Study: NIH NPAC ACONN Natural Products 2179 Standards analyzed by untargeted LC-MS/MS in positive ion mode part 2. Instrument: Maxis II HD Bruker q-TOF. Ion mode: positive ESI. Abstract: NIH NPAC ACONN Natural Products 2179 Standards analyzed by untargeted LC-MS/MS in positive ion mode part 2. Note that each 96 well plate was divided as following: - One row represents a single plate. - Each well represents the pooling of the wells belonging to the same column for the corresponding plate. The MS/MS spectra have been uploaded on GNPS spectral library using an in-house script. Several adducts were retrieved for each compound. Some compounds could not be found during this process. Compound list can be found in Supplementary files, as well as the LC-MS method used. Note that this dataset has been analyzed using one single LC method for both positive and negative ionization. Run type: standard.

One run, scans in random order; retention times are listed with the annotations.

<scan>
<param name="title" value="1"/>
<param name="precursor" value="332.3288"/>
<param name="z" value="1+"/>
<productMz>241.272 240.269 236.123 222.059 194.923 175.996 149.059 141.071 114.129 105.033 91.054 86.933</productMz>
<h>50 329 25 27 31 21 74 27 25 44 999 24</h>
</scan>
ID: Composition C23H42N+; not identified further. Class: Benzene and substituted derivatives. Retention time: 4.0 min.

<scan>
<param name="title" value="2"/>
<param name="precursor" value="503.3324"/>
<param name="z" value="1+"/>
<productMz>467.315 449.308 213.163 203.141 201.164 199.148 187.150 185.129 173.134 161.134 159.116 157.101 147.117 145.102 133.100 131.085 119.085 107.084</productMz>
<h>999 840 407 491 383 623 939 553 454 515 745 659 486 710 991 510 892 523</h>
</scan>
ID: Composition C30H47O6+; not identified further. Retention time: 2.5 min.

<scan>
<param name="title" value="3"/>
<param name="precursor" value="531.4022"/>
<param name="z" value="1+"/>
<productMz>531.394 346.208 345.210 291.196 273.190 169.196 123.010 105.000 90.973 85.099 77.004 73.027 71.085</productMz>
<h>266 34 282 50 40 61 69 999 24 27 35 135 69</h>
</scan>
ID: Likely formula C30H58O5S ([M+H]+, ion C30H59O5S+). Class: Carboxylic acids and derivatives. Retention time: 5.8 min.
Chance of each structure for C30H58O5S [M+H]+: Didodecyl 3,3'-sulphinylbispropionate, CCCCCCCCCCCCOC(=O)CC[S+]([O-])CCC(=O)OCCCCCCCCCCCC, p=0.44; CCCCCCCCCCCCOC(=O)CCSCCC(=O)OCCCCCCC(O)CCCCC, p=0.04; CCCCCCCCCCCCOC(=O)CCSCC(O)C(=O)OCCCCCCCCCCCC, p=0.03; CCCCCCCCCCCCOC(=O)CCSCCC(=O)OCCCCCCCCCCCCO (in silico), p=0.03; none of these, p=0.46

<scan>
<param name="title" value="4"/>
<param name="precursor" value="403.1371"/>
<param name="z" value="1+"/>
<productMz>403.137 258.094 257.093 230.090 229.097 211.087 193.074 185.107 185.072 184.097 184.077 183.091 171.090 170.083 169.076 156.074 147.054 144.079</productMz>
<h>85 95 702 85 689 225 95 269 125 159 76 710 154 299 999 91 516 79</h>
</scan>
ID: Likely formula C22H18N4O4 ([M+H]+, ion C22H19N4O4+). Retention time: 3.1 min.
Chance of each structure: Fumigatoside F, CC1NC2N(C1=O)c1ccccc1C2(O)CC(C(=O)O)n1cnc2ccccc2c1=O as [M+H-H2O]+, p=0.09; Tryptoquivaline F, CC1NC2N(C1=O)c1ccccc1C21CC(n2cnc3ccccc3c2=O)C(=O)O1 as [M+H]+, p=0.09; none of these, p=0.82

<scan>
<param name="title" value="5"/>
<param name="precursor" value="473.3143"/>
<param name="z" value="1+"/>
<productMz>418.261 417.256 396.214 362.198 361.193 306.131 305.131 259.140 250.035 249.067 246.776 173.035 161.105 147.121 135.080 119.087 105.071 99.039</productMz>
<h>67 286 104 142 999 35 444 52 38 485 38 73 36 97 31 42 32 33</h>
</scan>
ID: Likely formula C29H45O3P ([M+H]+, ion C29H46O3P+). Class: Benzene and substituted derivatives. Retention time: 5.2 min.
Chance of each structure for C29H45O3P [M+H]+: CC(C)(C)c1ccc(OP(C)(=O)Oc2ccc(C(C)(C)C)cc2C(C)(C)C)c(C(C)(C)C)c1, p=0.25; bis(2,4-ditert-butylphenyl) methyl phosphite, COP(Oc1ccc(C(C)(C)C)cc1C(C)(C)C)Oc1ccc(C(C)(C)C)cc1C(C)(C)C, p=0.14; Cc1cc(C(C)(C)C)c(OP(O)Oc2ccc(C(C)(C)C)cc2C(C)(C)C)c(C(C)(C)C)c1, p=0.11; none of these, p=0.50

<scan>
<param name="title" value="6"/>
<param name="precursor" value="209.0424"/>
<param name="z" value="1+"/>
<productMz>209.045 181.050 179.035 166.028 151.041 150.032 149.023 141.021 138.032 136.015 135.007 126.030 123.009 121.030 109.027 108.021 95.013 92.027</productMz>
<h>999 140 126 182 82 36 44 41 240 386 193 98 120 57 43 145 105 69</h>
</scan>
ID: Composition C10H9O5+; not identified further. Retention time: 3.2 min.
Chance of each structure: 5,6-dimethoxy-1-benzofuran-4,7-dione, COC1=C(OC)C(=O)c2occc2C1=O as [M+H]+, p=0.10; COC(=O)c1cc(O)cc(OC)c1C(=O)O as [M+H-H2O]+ (in silico), p=0.09; 4,6-dimethoxy-1-benzofuran-2,3-dione, COc1cc(OC)c2c(c1)OC(=O)C2=O as [M+H]+, p=0.06; none of these, p=0.75
